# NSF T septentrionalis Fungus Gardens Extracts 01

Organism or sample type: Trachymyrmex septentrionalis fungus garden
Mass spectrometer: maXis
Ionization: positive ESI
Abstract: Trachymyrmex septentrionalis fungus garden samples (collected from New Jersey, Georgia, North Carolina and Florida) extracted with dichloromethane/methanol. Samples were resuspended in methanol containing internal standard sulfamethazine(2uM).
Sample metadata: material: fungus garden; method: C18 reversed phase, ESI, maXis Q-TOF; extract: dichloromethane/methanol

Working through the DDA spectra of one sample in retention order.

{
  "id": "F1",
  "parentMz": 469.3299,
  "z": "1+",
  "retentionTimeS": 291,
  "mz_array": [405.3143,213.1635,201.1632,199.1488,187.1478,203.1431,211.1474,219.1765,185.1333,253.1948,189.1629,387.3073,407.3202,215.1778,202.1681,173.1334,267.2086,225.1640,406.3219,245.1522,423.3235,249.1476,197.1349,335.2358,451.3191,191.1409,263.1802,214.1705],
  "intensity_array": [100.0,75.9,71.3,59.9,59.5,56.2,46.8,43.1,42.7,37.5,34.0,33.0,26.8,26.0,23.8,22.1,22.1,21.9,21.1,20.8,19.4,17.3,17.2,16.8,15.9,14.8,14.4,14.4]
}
The ion is C30H45O4+. Estimated probability 1.00.
Peaks: m/z 185.1333 C14H17+; m/z 187.1478 C14H19+; m/z 189.1629 C14H21+; m/z 199.1488 C15H19+; m/z 201.1632 C15H21+; m/z 203.1431 C14H19O+; m/z 211.1474 C16H19+; m/z 213.1635 C16H21+; m/z 214.1705 C16H22+•; m/z 225.1640 C17H21+; m/z 245.1522 C16H21O2+; m/z 249.1476 C15H21O3+; m/z 253.1948 C19H25+; m/z 263.1802 C20H23+; m/z 335.2358 C24H31O+; m/z 405.3143 C29H41O+ loss of CH2O2 + H2O; m/z 406.3219 C29H42O+•; m/z 423.3235 C29H43O2+ loss of CH2O2; m/z 451.3191 C30H43O3+ loss of H2O

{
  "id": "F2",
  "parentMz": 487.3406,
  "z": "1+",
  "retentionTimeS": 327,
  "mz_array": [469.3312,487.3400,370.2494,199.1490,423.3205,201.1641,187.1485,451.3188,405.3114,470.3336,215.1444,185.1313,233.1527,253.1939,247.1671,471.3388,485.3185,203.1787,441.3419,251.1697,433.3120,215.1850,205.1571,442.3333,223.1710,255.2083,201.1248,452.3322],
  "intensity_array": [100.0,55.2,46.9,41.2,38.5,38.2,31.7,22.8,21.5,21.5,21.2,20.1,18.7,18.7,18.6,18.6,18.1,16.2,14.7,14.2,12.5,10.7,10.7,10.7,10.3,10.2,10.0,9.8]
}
The ion is C30H47O5+. Class: Prenol lipids. Estimated probability 1.00.
Peaks: m/z 185.1313 C14H17+; m/z 187.1485 C14H19+; m/z 201.1641 C15H21+; m/z 203.1787 C15H23+; m/z 233.1527 C15H21O2+; m/z 253.1939 C19H25+; m/z 370.2494 C24H34O3+•; m/z 451.3188 C30H43O3+ loss of 2 H2O; m/z 469.3312 C30H45O4+ loss of H2O; m/z 487.3400 precursor
Ranked candidates: 0.19 Quillaic acid, CC1(C)CCC2(C(=O)O)C(O)CC3(C)C(=CCC4C5(C)CCC(O)C(C)(C=O)C5CCC43C)C2C1 as [M+H]+; 0.06 2alpha,19alpha-Dihydroxy-3-oxo-urs-12-en-28-oic acid, CC1CCC2(C(=O)O)CCC3(C)C(=CCC4C5(C)CC(O)C(=O)C(C)(C)C5CCC43C)C2C1(C)O as [M+H]+; 0.03 1,2,3,19-Tetrahydroxyurs-12-en-28-oic acid, CC1CCC2(C(=O)O)CCC3(C)C(=CCC4C5(C)C(O)C(O)C(O)C(C)(C)C5CCC43C)C2C1(C)O as [M+H-H2O]+; 0.72 something else

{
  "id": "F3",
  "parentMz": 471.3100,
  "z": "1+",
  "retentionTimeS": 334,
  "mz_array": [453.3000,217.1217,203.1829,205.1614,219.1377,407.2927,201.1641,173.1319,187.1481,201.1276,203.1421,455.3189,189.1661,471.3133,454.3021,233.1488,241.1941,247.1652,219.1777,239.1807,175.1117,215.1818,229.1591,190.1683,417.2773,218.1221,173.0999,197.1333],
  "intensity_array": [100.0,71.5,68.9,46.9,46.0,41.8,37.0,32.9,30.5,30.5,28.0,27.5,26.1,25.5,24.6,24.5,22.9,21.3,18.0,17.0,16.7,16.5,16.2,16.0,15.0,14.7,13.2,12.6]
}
The ion is C29H43O5+. Estimated probability 0.98.
Peaks: m/z 173.1319 C13H17+; m/z 175.1117 C12H15O+; m/z 187.1481 C14H19+; m/z 201.1276 C14H17O+; m/z 201.1641 C15H21+; m/z 203.1421 C14H19O+; m/z 217.1217 C14H17O2+; m/z 219.1377 C14H19O2+; m/z 229.1591 C16H21O+; m/z 241.1941 C18H25+; m/z 407.2927 C28H39O2+ loss of CH2O2 + H2O; m/z 417.2773 C29H37O2+ loss of 3 H2O; m/z 453.3000 C29H41O4+ loss of H2O; m/z 471.3133 precursor

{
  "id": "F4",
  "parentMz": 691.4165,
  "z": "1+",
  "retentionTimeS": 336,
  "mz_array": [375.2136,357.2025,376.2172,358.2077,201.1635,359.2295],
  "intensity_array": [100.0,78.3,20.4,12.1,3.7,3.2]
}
The ion is C40H60NaO8+. Estimated probability 0.99.
Peaks: m/z 357.2025 C20H30NaO4+; m/z 375.2136 C20H32NaO5+

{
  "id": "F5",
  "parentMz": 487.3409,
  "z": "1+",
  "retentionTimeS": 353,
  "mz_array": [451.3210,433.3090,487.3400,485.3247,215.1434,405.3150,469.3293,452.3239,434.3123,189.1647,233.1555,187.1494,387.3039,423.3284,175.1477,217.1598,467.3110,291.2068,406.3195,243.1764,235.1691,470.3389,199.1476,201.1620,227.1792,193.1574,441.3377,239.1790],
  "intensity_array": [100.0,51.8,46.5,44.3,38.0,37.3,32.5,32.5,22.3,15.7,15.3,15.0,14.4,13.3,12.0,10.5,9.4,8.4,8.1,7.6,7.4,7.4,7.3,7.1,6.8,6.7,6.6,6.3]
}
Ion C30H47O5+, likely [M+H]+ of C30H46O5; structure open. Estimated probability 0.97.
Peaks: m/z 175.1477 C13H19+; m/z 199.1476 C15H19+; m/z 215.1434 C15H19O+; m/z 227.1792 C17H23+; m/z 235.1691 C15H23O2+; m/z 239.1790 C18H23+; m/z 387.3039 C29H39+; m/z 405.3150 C29H41O+ loss of CH6O4; m/z 433.3090 C30H41O2+ loss of 3 H2O; m/z 441.3377 C29H45O3+ loss of CH2O2; m/z 451.3210 C30H43O3+ loss of 2 H2O; m/z 469.3293 C30H45O4+ loss of H2O; m/z 487.3400 precursor

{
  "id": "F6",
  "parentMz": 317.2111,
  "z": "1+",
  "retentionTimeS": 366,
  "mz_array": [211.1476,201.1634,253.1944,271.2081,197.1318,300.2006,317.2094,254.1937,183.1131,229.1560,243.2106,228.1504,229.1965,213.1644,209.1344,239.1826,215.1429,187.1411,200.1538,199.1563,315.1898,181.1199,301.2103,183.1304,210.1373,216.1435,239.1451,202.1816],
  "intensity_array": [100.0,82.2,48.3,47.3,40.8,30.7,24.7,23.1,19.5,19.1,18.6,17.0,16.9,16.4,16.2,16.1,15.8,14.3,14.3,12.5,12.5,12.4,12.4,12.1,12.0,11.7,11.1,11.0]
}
The ion is C20H29O3+. Estimated probability 0.99.
Peaks: m/z 197.1318 C15H17+; m/z 201.1634 C15H21+; m/z 211.1476 C16H19+; m/z 213.1644 C16H21+; m/z 215.1429 C15H19O+; m/z 228.1504 C16H20O+•; m/z 243.2106 C18H27+ loss of C2H2O3; m/z 253.1944 C19H25+ loss of CH2O2 + H2O; m/z 317.2094 precursor

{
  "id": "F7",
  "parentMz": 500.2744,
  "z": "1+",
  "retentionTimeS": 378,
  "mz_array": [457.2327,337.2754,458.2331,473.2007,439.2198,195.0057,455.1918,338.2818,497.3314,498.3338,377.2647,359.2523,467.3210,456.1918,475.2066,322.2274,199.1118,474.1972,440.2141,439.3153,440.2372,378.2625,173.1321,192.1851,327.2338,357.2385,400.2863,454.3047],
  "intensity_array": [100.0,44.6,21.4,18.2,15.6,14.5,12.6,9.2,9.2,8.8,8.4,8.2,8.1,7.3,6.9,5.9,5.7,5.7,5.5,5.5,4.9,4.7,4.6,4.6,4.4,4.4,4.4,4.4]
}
Ion C23H44NNaO7P+, likely [M+Na]+ of C23H44NO7P; structure open. Estimated probability 0.92.
Peaks: m/z 173.1321 C13H17+; m/z 199.1118 C14H15O+; m/z 377.2647 C21H38NaO4+; m/z 439.2198 C21H37NaO6P+ loss of C2H7NO; m/z 457.2327 C21H39NaO7P+ loss of C2H5N

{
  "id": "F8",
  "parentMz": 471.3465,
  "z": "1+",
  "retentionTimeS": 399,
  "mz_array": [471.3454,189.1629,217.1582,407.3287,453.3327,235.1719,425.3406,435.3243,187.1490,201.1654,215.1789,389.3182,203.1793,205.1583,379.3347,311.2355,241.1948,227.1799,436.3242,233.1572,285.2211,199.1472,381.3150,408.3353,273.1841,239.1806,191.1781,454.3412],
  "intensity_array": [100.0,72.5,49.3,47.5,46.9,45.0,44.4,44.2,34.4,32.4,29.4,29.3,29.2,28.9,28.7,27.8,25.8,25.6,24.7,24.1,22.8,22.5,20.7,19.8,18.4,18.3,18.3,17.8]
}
Ion C30H47O4+, likely [M+H]+ of C30H46O4; structure open. Estimated probability 0.92.
Peaks: m/z 189.1629 C14H21+; m/z 199.1472 C15H19+; m/z 203.1793 C15H23+; m/z 205.1583 C14H21O+; m/z 215.1789 C16H23+; m/z 217.1582 C15H21O+; m/z 227.1799 C17H23+; m/z 241.1948 C18H25+; m/z 273.1841 C18H25O2+; m/z 285.2211 C20H29O+; m/z 311.2355 C22H31O+; m/z 379.3347 C28H43+ loss of C2H4O4; m/z 381.3150 C27H41O+ loss of C3H6O3; m/z 389.3182 C29H41+ loss of CH6O4; m/z 407.3287 C29H43O+ loss of CH2O2 + H2O; m/z 425.3406 C29H45O2+ loss of CH2O2; m/z 435.3243 C30H43O2+ loss of 2 H2O; m/z 471.3454 precursor

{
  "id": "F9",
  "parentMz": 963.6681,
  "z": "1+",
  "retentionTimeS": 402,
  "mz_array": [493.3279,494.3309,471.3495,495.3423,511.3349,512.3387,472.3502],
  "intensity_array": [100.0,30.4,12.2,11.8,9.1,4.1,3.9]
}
The ion is C60H92NaO8+. Estimated probability 0.98.
Peaks: m/z 493.3279 C30H46NaO4+; m/z 495.3423 C30H48NaO4+

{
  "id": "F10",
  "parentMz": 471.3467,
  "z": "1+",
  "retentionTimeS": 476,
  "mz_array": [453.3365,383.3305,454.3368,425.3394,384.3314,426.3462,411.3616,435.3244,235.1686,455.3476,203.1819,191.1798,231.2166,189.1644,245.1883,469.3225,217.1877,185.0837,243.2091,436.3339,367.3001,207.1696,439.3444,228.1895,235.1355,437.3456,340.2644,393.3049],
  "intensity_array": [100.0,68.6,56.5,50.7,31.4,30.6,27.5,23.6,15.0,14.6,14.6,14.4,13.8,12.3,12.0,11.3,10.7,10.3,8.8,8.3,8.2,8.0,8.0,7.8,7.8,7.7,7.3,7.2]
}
The ion is C30H47O4+. Estimated probability 1.00.
Peaks: m/z 189.1644 C14H21+; m/z 191.1798 C14H23+; m/z 235.1686 C15H23O2+; m/z 367.3001 C26H39O+; m/z 383.3305 C27H43O+ loss of C3H4O3; m/z 425.3394 C29H45O2+ loss of CH2O2; m/z 435.3244 C30H43O2+ loss of 2 H2O; m/z 453.3365 C30H45O3+ loss of H2O
Ranked candidates for C30H46O4 [M+H]+: 0.24 enoxolone, CC1(C(=O)O)CCC2(C)CCC3(C)C(=CC(=O)C4C5(C)CCC(O)C(C)(C)C5CCC43C)C2C1; 0.06 Gypsogenin, CC1(C)CCC2(C(=O)O)CCC3(C)C(=CCC4C5(C)CCC(O)C(C)(C=O)C5CCC43C)C2C1; 0.06 CC1CCC2(C(=O)O)CCC3(C)C(=CCC4C5(C)CCC(=O)OC(C)(C)C5CCC43C)C2C1C; 0.05 Dillenic acid B, CC1(C(=O)O)CCC2(C)CCC3(C)C(=CCC4C5(C)CC(=O)C(O)C(C)(C)C5CCC43C)C2C1; 0.59 something else

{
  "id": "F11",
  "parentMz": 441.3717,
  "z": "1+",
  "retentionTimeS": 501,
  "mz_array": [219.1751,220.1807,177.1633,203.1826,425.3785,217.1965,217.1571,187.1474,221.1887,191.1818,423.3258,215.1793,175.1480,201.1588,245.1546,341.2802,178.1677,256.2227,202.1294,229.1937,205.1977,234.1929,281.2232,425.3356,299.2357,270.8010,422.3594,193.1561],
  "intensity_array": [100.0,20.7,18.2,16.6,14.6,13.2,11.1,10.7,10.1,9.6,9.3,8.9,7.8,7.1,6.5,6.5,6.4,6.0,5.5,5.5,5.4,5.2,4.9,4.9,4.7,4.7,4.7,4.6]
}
The ion is C30H49O2+. Estimated probability 0.93.
Peaks: m/z 175.1480 C13H19+; m/z 177.1633 C13H21+; m/z 187.1474 C14H19+; m/z 215.1793 C16H23+; m/z 219.1751 C15H23O+; m/z 245.1546 C16H21O2+; m/z 299.2357 C21H31O+

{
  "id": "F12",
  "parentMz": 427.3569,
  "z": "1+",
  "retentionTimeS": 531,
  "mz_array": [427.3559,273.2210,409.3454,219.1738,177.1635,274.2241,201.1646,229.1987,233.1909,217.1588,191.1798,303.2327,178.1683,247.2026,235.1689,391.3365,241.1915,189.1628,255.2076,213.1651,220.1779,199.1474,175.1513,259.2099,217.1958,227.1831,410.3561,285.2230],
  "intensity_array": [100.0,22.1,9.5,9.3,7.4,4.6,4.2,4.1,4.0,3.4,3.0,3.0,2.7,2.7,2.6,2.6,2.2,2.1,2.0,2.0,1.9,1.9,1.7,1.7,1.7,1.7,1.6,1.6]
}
The ion is C29H47O2+. Estimated probability 1.00.
Peaks: m/z 177.1635 C13H21+; m/z 189.1628 C14H21+; m/z 191.1798 C14H23+; m/z 199.1474 C15H19+; m/z 217.1588 C15H21O+; m/z 217.1958 C16H25+; m/z 219.1738 C15H23O+; m/z 233.1909 C16H25O+; m/z 235.1689 C15H23O2+; m/z 273.2210 C19H29O+; m/z 303.2327 C20H31O2+; m/z 391.3365 C29H43+ loss of 2 H2O; m/z 409.3454 C29H45O+ loss of H2O; m/z 427.3559 precursor
